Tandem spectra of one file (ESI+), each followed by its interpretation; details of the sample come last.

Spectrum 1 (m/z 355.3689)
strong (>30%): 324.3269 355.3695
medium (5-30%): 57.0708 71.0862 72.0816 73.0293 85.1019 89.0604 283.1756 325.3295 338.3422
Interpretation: Main product ions: 324.3269 C21H42NO+, 57.0708 C4H9+. C22H47N2O+; most likely C22H46N2O as [M+H]+. No structure assigned. Observed at 1429 s.
Structure candidates for C22H46N2O [M+H]+, most likely first: N-[3-(methylamino)propyl]octadecanamide, CCCCCCCCCCCCCCCCCC(=O)NCCCNC 0.34 | something else 0.66

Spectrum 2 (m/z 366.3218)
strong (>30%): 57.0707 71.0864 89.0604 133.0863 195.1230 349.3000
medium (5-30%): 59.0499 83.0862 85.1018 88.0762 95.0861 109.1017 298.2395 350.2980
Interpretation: The ion is C19H44NO5+. Likely class: Organooxygen compounds. Observed at 1409 s.

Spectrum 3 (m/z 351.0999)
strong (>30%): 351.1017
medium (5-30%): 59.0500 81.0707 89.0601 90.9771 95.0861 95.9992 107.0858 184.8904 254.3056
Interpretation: C19H20KO4+; most likely C19H20O4 as [M+K]+. No structure assigned. This ion alone may not settle the call. Observed at 1396 s.

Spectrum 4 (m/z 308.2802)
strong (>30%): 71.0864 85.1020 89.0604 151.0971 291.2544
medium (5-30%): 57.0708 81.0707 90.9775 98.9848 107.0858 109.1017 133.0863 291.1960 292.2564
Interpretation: C16H38NO4+; most likely C16H34O4 as [M+NH4]+. No structure assigned. Likely class: Organooxygen compounds. Observed at 1377 s.
Structure candidates for C16H34O4 [M+NH4]+, most likely first: 2-[2-(2-decoxyethoxy)ethoxy]ethanol, CCCCCCCCCCOCCOCCOCCO 0.49 | 2-[2-[2-(8-methylnonoxy)ethoxy]ethoxy]ethanol, CC(C)CCCCCCCOCCOCCOCCO 0.14 | 2-[2-[2-(3-methylnonoxy)ethoxy]ethoxy]ethanol, CCCCCCC(C)CCOCCOCCOCCO 0.06 | 2-[2-[2-(7-methylnonoxy)ethoxy]ethoxy]ethanol, CCC(C)CCCCCCOCCOCCOCCO 0.04 | something else 0.27

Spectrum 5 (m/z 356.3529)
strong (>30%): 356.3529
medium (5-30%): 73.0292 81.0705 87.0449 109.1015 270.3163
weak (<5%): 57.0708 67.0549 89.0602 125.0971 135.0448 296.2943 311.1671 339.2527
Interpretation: Assigned ions: 270.3163 C18H40N+, 109.1015 C8H13+, 87.0449 C4H7O2+, 81.0705 C6H9+, 73.0292 C3H5O2+, 67.0549 C5H7+. C22H46NO2+; most likely C22H45NO2 as [M+H]+. No structure assigned. Observed at 1385 s.

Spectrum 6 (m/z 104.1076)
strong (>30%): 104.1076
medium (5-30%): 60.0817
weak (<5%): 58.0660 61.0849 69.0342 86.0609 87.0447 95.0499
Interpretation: Peaks explained: 60.0817 C3H10N+, 58.0660 C3H8N+. The ion is C5H14NO+. Likely class: Organonitrogen compounds. May be an in-source fragment. Observed at 1424 s.

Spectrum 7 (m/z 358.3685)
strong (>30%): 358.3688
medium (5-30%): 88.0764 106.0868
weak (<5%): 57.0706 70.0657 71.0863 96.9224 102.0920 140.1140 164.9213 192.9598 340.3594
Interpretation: Fragments: 340.3594 C22H46NO+, 57.0706 C4H9+. The ion is C22H48NO2+. Observed at 1429 s.

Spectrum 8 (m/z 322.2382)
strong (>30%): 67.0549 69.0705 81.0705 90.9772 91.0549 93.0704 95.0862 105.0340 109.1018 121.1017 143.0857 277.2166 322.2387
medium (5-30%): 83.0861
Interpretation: Fragment formulas: 277.2166 C18H29O2+, 95.0862 C7H11+, 67.0549 C5H7+. The ion is C19H32NO3+. Observed at 1380 s.

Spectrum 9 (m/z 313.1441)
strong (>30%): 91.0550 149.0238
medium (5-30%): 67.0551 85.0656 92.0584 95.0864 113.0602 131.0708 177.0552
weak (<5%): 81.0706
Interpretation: Assigned ions: 149.0238 C8H5O3+, 91.0550 C7H7+, 67.0551 C5H7+. C19H21O4+; most likely C19H20O4 as [M+H]+. No structure assigned. Observed at 1397 s.
Structure candidates for C19H20O4 [M+H]+, most likely first: Benzyl butyl phthalate, CCCCOC(=O)c1ccccc1C(=O)OCc1ccccc1 0.45 | something else 0.55

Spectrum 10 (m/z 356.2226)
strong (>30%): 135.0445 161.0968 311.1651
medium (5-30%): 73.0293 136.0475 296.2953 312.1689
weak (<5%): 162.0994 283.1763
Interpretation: Main product ions: 311.1651 C20H23O3+, 161.0968 C11H13O+, 135.0445 C8H7O2+. C22H30NO3+; most likely C22H26O3 as [M+NH4]+. No structure assigned. Observed at 1376 s.

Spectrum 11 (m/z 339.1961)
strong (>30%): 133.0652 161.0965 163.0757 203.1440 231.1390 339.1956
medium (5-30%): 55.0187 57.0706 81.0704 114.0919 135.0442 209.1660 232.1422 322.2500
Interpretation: Main product ions: 231.1390 C15H19O2+, 203.1440 C14H19O+, 163.0757 C10H11O2+, 161.0965 C11H13O+, 133.0652 C9H9O+, 57.0706 C4H9+. C22H27O3+; most likely C22H26O3 as [M+H]+. No structure assigned. Observed at 1416 s.

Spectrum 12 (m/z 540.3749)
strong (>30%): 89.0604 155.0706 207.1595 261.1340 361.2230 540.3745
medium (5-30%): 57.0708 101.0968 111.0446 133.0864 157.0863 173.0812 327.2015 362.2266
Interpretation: Fragment formulas: 261.1340 C12H21O6+, 155.0706 C8H11O3+, 89.0604 C4H9O2+. C26H54NO10+; most likely C26H50O10 as [M+NH4]+. No structure assigned. Observed at 1366 s.
Structure candidates for C26H50O10 [M+NH4]+, most likely first: bis[2-[2-(2-butoxyethoxy)ethoxy]ethyl] hexanedioate, CCCCOCCOCCOCCOC(=O)CCCCC(=O)OCCOCCOCCOCCCC 0.47 | something else 0.53

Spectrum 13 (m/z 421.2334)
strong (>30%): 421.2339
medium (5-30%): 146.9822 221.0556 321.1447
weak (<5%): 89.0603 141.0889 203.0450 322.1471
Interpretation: Assigned ions: 321.1447 C12H27NaO6P+, 221.0556 C6H15NaO5P+, 203.0450 C6H13NaO4P+, 146.9822 C2H5NaO4P+, 141.0889 C6H14NaO2+, 89.0603 C4H9O2+. C18H39NaO7P+; most likely C18H39O7P as [M+Na]+. No structure assigned. Likely class: Organic phosphoric acids and derivatives. Observed at 1389 s.
Structure candidates for C18H39O7P [M+Na]+, most likely first: Tri(butoxyethyl)phosphate, CCCCOCCOP(=O)(OCCOCCCC)OCCOCCCC 0.17 | something else 0.83

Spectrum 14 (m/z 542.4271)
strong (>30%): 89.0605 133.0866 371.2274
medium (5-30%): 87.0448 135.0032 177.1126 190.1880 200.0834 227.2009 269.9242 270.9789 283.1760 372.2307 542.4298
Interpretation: Main product ions: 283.1760 C12H27O7+, 227.2009 C14H27O2+, 177.1126 C8H17O4+, 133.0866 C6H13O3+, 89.0605 C4H9O2+, 87.0448 C4H7O2+. C27H60NO9+; most likely C27H56O9 as [M+NH4]+. No structure assigned. Likely class: Organooxygen compounds. Observed at 1406 s.
Structure candidates for C27H56O9 [M+NH4]+, most likely first: CCCCCCCCCCCOCCOCCOCCOCCOCCOCCOCCOCCO 0.18 | CCCCCCCCCC(C)OCCOCCOCCOCCOCCOCCOCCOCCO (in silico) 0.10 | CCCCCCCCC(CC)OCCOCCOCCOCCOCCOCCOCCOCCO (in silico) 0.04 | something else 0.68

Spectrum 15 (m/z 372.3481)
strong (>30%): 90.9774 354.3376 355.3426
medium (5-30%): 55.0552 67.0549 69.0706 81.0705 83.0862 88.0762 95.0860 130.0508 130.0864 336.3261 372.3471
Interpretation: Main product ions: 354.3376 C22H44NO2+, 130.0864 C6H12NO2+, 95.0860 C7H11+, 81.0705 C6H9+. C22H46NO3+; most likely C22H45NO3 as [M+H]+. No structure assigned. Observed at 1379 s.

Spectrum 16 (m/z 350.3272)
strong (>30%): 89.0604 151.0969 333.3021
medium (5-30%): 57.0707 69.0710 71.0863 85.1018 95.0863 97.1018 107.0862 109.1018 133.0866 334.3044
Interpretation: Assigned ions: 333.3021 C19H41O4+, 151.0969 C6H15O4+, 71.0863 C5H11+, 57.0707 C4H9+. C19H44NO4+; most likely C19H40O4 as [M+NH4]+. No structure assigned. Likely class: Organooxygen compounds. Observed at 1389 s.
Structure candidates for C19H40O4 [M+NH4]+, most likely first: 2-[2-(2-tridecoxyethoxy)ethoxy]ethanol, CCCCCCCCCCCCCOCCOCCOCCO 0.56 | 2-[2-[2-(11-methyldodecoxy)ethoxy]ethoxy]ethanol, CC(C)CCCCCCCCCCOCCOCCOCCO 0.07 | something else 0.37

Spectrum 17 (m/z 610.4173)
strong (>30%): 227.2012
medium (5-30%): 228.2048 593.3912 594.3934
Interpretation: Fragments: 593.3912 C30H57O11+, 227.2012 C14H27O2+. C30H60NO11+; most likely C30H56O11 as [M+NH4]+. No structure assigned. Observed at 1401 s.
Structure candidates for C30H56O11 [M+NH4]+, most likely first: CCCCCCCCCCCC(=O)OCCOCCOCCOCCOCCOCCOC(=O)CCCCC(=O)O 0.16 | something else 0.84

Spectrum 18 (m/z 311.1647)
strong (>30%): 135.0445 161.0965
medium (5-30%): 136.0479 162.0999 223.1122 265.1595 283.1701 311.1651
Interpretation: Fragments: 283.1701 C19H23O2+, 265.1595 C19H21O+, 223.1122 C16H15O+, 161.0965 C11H13O+, 135.0445 C8H7O2+. The ion is C20H23O3+. Likely class: Linear 1,3-diarylpropanoids. Observed at 1373 s.

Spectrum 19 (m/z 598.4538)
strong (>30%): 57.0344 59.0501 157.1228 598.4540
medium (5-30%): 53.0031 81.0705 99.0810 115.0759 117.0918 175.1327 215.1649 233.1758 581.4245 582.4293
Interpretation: Fragments: 157.1228 C9H17O2+, 59.0501 C3H7O+, 57.0344 C3H5O+. C30H64NO10+; most likely C30H60O10 as [M+NH4]+. No structure assigned. Likely class: Organooxygen compounds. Observed at 1383 s.
Structure candidates for C30H60O10 [M+NH4]+, most likely first: C=CCOCC(C)OCC(C)OCC(C)OCC(C)OCC(C)OCC(C)OCC(C)OCC(C)OCC(C)O (in silico) 0.18 | C=CCOC(C)COC(C)COC(C)COC(C)COC(C)COC(C)COC(C)COC(C)COC(C)CO (in silico) 0.05 | something else 0.77

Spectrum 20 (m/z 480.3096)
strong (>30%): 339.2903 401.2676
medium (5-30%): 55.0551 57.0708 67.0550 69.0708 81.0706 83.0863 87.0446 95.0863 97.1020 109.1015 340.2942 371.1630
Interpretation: Main product ions: 401.2676 C18H42O7P+, 339.2903 C21H39O3+, 83.0863 C6H11+, 69.0708 C5H9+. Fragments are those of a lysophosphatidylethanolamine. Mass fits LPE 18:1, C23H46NO7P, as [M+H]+. Observed at 1364 s.

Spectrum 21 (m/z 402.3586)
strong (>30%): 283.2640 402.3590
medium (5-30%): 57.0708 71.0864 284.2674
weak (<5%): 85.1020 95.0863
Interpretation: Main product ions: 283.2640 C18H35O2+, 57.0708 C4H9+. The ion is C23H48NO4+. Observed at 1391 s.
Structure candidates for C23H48NO4 [M]+, most likely first: 2-hexadecanoyloxyethyl-bis(2-hydroxyethyl)-methylazanium, CCCCCCCCCCCCCCCC(=O)OCC[N+](C)(CCO)CCO 0.37 | something else 0.63

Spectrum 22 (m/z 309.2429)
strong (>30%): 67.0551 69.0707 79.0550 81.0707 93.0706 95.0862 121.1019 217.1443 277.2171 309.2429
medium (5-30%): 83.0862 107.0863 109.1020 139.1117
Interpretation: Main product ions: 277.2171 C18H29O2+, 95.0862 C7H11+, 93.0706 C7H9+. The ion is C19H33O3+. Likely class: Fatty Acyls. Observed at 1365 s.

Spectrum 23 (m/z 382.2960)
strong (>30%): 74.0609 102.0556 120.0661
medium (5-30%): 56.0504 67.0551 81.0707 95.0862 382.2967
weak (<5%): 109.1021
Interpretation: The ion is C22H40NO4+. Observed at 1418 s.

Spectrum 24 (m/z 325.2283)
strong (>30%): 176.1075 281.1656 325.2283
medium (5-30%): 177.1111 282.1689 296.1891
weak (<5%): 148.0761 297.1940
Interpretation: Fragment formulas: 281.1656 C18H21N2O+, 176.1075 C11H14NO+, 148.0761 C9H10NO+. The ion is C21H29N2O+. Likely class: Benzene and substituted derivatives. Observed at 1398 s.

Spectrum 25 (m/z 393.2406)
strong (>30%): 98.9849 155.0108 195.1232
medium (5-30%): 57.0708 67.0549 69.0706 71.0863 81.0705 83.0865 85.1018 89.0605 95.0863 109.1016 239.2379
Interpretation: Assigned ions: 155.0108 C3H8O5P+, 98.9849 H4O4P+, 57.0708 C4H9+. The ion is C19H38O6P+. Likely class: Glycerophospholipids. Observed at 1383 s.
Structure candidates for C19H37O6P [M+H]+, most likely first: CPA(16:0/0:0), CCCCCCCCCCCCCCCC(=O)OCC1COP(=O)(O)O1 0.30 | something else 0.70

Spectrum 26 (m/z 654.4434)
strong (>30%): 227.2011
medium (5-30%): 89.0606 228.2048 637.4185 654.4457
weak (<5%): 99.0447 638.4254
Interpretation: Peaks explained: 637.4185 C32H61O12+, 227.2011 C14H27O2+, 89.0606 C4H9O2+. C32H64NO12+; most likely C32H60O12 as [M+NH4]+. No structure assigned. Observed at 1400 s.
Structure candidates for C32H60O12 [M+NH4]+, most likely first: CCCCCCCCCCCC(=O)OCCOCCOCCOCCOCCOCCOCCOC(=O)CCCCC(=O)O 0.10 | CCCCCCCCCCCC(=O)OCCOCCOCCOCCOCCOCCOCCOC1COC2C(O)COC12 (in silico) 0.03 | something else 0.87

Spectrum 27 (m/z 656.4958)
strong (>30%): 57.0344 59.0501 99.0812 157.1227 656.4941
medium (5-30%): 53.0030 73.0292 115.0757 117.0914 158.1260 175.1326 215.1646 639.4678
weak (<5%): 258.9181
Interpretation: Peaks explained: 215.1646 C12H23O3+, 157.1227 C9H17O2+, 115.0757 C6H11O2+, 99.0812 C6H11O+, 59.0501 C3H7O+, 57.0344 C3H5O+. C33H70NO11+; most likely C33H66O11 as [M+NH4]+. No structure assigned. Likely class: Organooxygen compounds. Observed at 1418 s.
Structure candidates for C33H66O11 [M+NH4]+, most likely first: C=CCOCC(C)OCC(C)OCC(C)OCC(C)OCC(C)OCC(C)OCC(C)OCC(C)OCC(C)OCC(C)O (in silico) 0.10 | C=CCOC(C)COC(C)COC(C)COC(C)COC(C)COC(C)COC(C)COC(C)COC(C)COC(C)CO (in silico) 0.08 | CCC(C)(C)C(=O)OCC(C)OCC(C)OCC(C)OCC(C)OCC(C)OCC(C)OCC(C)OCC(C)OCC(C)O 0.03 | C=CCOCCCOCCCOCCCOCCCOCCCOCCCOCCCOCCCOCCCOCC(C)O 0.03 | something else 0.76

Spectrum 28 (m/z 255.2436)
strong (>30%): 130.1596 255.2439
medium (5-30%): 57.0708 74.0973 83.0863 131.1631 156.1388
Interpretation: Peaks explained: 130.1596 C8H20N+, 57.0708 C4H9+. C15H31N2O+; most likely C15H30N2O as [M+H]+. No structure assigned. Likely class: Organic carbonic acids and derivatives. Observed at 1364 s.
Structure candidates for C15H30N2O [M+H]+, most likely first: 1,1-dibutyl-3-cyclohexylurea, CCCCN(CCCC)C(=O)NC1CCCCC1 0.32 | 3-cyclohexyl-1,1-bis(2-methylpropyl)urea, CC(C)CN(CC(C)C)C(=O)NC1CCCCC1 0.17 | something else 0.51

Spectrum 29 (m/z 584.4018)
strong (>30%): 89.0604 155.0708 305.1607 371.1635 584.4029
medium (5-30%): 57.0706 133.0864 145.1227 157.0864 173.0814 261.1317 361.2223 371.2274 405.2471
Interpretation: Fragments: 155.0708 C8H11O3+, 89.0604 C4H9O2+. C28H58NO11+; most likely C28H54O11 as [M+NH4]+. No structure assigned. Observed at 1363 s.
Structure candidates for C28H54O11 [M+NH4]+, most likely first: CCCCOCCOCCOCCOCCOC(=O)CCCCC(=O)OCCOCCOCCOCCCC (in silico) 0.17 | something else 0.83

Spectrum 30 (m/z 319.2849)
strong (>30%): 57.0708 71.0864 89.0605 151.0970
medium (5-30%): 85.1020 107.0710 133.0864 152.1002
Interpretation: Fragments: 151.0970 C6H15O4+, 71.0864 C5H11+, 57.0708 C4H9+. The ion is C18H39O4+. Likely class: Organooxygen compounds. Observed at 1357 s.

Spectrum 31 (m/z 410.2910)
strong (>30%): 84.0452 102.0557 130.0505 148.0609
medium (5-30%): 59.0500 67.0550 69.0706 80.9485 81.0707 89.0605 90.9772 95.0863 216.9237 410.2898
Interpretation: Peaks explained: 148.0609 C5H10NO4+, 130.0505 C5H8NO3+, 102.0557 C4H8NO2+, 95.0863 C7H11+, 84.0452 C4H6NO+, 81.0707 C6H9+. C23H40NO5+; most likely C23H39NO5 as [M+H]+. No structure assigned. Likely class: Carboxylic acids and derivatives. Observed at 1396 s.

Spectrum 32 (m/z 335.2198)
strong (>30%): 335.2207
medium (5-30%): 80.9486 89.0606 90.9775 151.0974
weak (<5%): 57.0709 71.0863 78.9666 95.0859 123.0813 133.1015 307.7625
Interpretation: The ion is C18H32NaO4+. This ion alone may not settle the call. Observed at 1371 s.

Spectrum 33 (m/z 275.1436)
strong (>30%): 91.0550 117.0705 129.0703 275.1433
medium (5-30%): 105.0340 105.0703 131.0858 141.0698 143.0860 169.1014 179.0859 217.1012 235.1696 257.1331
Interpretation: Fragment formulas: 129.0703 C10H9+, 117.0705 C9H9+, 91.0550 C7H7+. The ion is C20H19O+. Observed at 1423 s.

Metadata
Organism: Cyrtopodium glutiniferum
Instrument: Q Exactive Plus
Preparation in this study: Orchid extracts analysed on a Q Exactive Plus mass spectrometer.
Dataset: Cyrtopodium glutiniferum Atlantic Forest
